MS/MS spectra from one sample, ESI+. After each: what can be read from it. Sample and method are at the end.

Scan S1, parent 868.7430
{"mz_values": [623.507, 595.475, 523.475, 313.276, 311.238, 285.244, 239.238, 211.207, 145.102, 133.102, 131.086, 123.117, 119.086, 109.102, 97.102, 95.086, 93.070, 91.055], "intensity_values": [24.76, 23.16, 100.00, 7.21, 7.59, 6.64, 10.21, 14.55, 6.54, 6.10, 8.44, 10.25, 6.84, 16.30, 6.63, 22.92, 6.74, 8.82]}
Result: Level 3: TG 52:6 | C55H94O6 | [M+NH4]+. It comes off at 27.0 min.
Peak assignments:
  623.507 = C41H67O4+
  595.475 = C39H63O4+
  523.475 = C33H63O4+
  313.276 = C19H37O3+
  311.238 = C22H31O+
  285.244 = C17H33O3+
  239.238 = C16H31O+
  211.207 = C14H27O+
  145.102 = C11H13+
  133.102 = C10H13+
  131.086 = C10H11+
  123.117 = C9H15+
  119.086 = C9H11+
  109.102 = C8H13+
  97.102 = C7H13+
  95.086 = C7H11+
  93.070 = C7H9+
  91.055 = C7H7+

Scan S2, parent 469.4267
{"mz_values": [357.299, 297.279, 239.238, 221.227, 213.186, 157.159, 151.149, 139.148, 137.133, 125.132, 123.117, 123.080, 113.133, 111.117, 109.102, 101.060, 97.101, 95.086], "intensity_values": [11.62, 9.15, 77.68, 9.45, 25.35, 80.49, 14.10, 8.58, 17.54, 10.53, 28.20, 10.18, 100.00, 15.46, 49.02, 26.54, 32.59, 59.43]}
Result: Best ion formula, uncertain: C29H57O4+. It comes off at 26.6 min.
Peak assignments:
  297.279 = C19H37O2+ (C10H20O2 lost)
  239.238 = C16H31O+
  221.227 = C16H29+
  213.186 = C13H25O2+
  157.159 = C10H21O+
  151.149 = C11H19+
  139.148 = C10H19+
  137.133 = C10H17+
  125.132 = C9H17+
  123.117 = C9H15+
  123.080 = C8H11O+
  113.133 = C8H17+
  111.117 = C8H15+
  109.102 = C8H13+
  101.060 = C5H9O2+
  97.101 = C7H13+
  95.086 = C7H11+

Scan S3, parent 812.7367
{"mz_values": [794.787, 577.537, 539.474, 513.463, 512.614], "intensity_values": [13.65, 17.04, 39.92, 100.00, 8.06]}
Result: Unassigned. It comes off at 26.1 min.

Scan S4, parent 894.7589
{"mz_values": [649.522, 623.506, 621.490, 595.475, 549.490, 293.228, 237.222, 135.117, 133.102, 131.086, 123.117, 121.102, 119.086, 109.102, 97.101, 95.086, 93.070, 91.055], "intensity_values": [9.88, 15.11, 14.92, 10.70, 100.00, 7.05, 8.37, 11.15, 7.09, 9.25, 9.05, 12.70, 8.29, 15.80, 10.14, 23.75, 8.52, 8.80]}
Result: Level 3: TG 54:7 | C57H96O6 | [M+NH4]+. It comes off at 27.0 min.
Peak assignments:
  649.522 = C43H69O4+
  623.506 = C41H67O4+
  621.490 = C41H65O4+
  595.475 = C39H63O4+
  549.490 = C35H65O4+
  293.228 = C22H29+
  237.222 = C16H29O+
  135.117 = C10H15+
  133.102 = C10H13+
  131.086 = C10H11+
  123.117 = C9H15+
  121.102 = C9H13+
  119.086 = C9H11+
  109.102 = C8H13+
  97.101 = C7H13+
  95.086 = C7H11+
  93.070 = C7H9+
  91.055 = C7H7+

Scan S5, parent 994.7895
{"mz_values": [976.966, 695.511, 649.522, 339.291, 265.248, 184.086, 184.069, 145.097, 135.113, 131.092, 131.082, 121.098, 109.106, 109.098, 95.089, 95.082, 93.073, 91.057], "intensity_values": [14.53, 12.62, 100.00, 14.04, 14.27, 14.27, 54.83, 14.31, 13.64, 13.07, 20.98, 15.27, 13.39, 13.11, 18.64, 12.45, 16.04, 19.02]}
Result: triacylglycerol; TG 62:13; C65H100O6; [M+NH4]+. It comes off at 26.7 min.
Peak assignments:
  649.522 = C43H69O4+
  339.291 = C21H39O3+

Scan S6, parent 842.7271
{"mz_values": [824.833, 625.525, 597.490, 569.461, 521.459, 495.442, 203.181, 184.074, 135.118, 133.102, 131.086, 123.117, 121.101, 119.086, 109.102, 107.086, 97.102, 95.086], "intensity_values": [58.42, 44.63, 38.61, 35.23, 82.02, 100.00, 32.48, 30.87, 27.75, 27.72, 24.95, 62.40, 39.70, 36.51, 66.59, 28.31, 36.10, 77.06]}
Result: [M+NH4]+ of TG 50:5, C53H92O6 (rule-based lipid annotation). Only the total of carbons and double bonds is known. It comes off at 26.6 min.
Peak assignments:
  597.490 = C39H65O4+
  569.461 = C37H61O4+
  521.459 = C33H61O4+
  495.442 = C31H59O4+
  203.181 = C15H23+
  135.118 = C10H15+
  133.102 = C10H13+
  131.086 = C10H11+
  123.117 = C9H15+
  121.101 = C9H13+
  119.086 = C9H11+
  109.102 = C8H13+
  107.086 = C8H11+
  97.102 = C7H13+
  95.086 = C7H11+

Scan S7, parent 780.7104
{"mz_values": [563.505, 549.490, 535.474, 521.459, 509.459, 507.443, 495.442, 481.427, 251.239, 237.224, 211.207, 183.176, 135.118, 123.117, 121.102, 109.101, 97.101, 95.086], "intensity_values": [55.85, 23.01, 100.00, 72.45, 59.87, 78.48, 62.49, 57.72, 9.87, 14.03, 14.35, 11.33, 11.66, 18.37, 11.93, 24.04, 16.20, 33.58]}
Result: Level 3: TG 45:1 | C48H90O6 | [M+NH4]+. It comes off at 27.0 min.
Peak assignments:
  563.505 = C36H67O4+
  549.490 = C35H65O4+
  535.474 = C34H63O4+
  521.459 = C33H61O4+
  509.459 = C32H61O4+
  507.443 = C32H59O4+
  495.442 = C31H59O4+
  481.427 = C30H57O4+
  251.239 = C17H31O+
  211.207 = C14H27O+
  135.118 = C10H15+
  123.117 = C9H15+
  121.102 = C9H13+
  109.101 = C8H13+
  97.101 = C7H13+
  95.086 = C7H11+

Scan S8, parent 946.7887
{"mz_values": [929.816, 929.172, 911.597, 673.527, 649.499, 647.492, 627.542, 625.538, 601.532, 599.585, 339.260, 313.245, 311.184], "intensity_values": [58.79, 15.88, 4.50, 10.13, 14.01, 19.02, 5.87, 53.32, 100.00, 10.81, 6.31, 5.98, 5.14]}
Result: Ion formula C61H104NO6+; adduct and structure open. Likely class: Glycerolipids. It comes off at 27.1 min.
Peak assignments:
  647.492 = C42H65NO4+•
  625.538 = C45H69O+

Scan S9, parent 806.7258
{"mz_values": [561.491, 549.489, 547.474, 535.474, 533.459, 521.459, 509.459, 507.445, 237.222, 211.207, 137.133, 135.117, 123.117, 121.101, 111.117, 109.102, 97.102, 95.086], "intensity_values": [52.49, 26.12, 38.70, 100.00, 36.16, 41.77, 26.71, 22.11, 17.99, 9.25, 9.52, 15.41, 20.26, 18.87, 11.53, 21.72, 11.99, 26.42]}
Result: triacylglycerol; TG 47:2; C50H92O6; [M+NH4]+. It comes off at 27.1 min.
Peak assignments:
  561.491 = C36H65O4+
  549.489 = C35H65O4+
  547.474 = C35H63O4+
  535.474 = C34H63O4+
  533.459 = C34H61O4+
  521.459 = C33H61O4+
  509.459 = C32H61O4+
  507.445 = C32H59O4+
  237.222 = C16H29O+
  211.207 = C14H27O+
  137.133 = C10H17+
  135.117 = C10H15+
  123.117 = C9H15+
  121.101 = C9H13+
  111.117 = C8H15+
  109.102 = C8H13+
  97.102 = C7H13+
  95.086 = C7H11+

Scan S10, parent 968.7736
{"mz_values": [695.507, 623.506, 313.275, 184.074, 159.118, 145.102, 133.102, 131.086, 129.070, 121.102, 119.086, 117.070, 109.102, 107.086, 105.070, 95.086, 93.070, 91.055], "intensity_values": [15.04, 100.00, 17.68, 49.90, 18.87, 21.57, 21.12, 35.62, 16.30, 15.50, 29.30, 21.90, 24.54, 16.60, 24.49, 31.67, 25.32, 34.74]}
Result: Lipid: TG 60:12 (C63H98O6, [M+NH4]+). It comes off at 26.7 min.
Peak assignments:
  695.507 = C47H67O4+
  623.506 = C41H67O4+
  313.275 = C19H37O3+
  159.118 = C12H15+
  145.102 = C11H13+
  133.102 = C10H13+
  131.086 = C10H11+
  129.070 = C10H9+
  121.102 = C9H13+
  119.086 = C9H11+
  117.070 = C9H9+
  109.102 = C8H13+
  107.086 = C8H11+
  105.070 = C8H9+
  95.086 = C7H11+
  93.070 = C7H9+
  91.055 = C7H7+

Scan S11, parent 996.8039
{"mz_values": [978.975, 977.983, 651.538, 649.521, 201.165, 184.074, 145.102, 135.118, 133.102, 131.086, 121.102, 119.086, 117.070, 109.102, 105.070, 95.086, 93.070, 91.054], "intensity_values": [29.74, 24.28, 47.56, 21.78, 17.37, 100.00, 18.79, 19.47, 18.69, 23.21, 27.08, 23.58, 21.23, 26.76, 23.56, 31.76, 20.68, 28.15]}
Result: Lipid: TG 62:12 (C65H102O6, [M+NH4]+). It comes off at 26.9 min.
Peak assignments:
  651.538 = C43H71O4+
  649.521 = C43H69O4+
  201.165 = C15H21+
  145.102 = C11H13+
  135.118 = C10H15+
  133.102 = C10H13+
  131.086 = C10H11+
  121.102 = C9H13+
  119.086 = C9H11+
  117.070 = C9H9+
  109.102 = C8H13+
  105.070 = C8H9+
  95.086 = C7H11+
  93.070 = C7H9+
  91.054 = C7H7+

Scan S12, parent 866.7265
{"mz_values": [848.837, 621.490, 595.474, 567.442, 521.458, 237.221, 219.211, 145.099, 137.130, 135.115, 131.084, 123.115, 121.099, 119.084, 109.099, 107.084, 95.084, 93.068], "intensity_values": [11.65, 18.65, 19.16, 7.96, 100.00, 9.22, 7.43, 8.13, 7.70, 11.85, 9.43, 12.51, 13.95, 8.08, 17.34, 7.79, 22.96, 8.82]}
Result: Level 3: TG 52:7 | C55H92O6 | [M+NH4]+. It comes off at 26.5 min.
Peak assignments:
  621.490 = C41H65O4+
  595.474 = C39H63O4+
  567.442 = C37H59O4+
  521.458 = C33H61O4+
  237.221 = C16H29O+
  219.211 = C16H27+

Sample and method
Sample origin: Homo sapiens
Mass spectrometer: LTQ Orbitrap Velos
Treatment: SARS-CoV-2 infection (USA-WA1/2020)
Material: cells
Strain: HEK293T-ACE2
Time: 24 h
Project: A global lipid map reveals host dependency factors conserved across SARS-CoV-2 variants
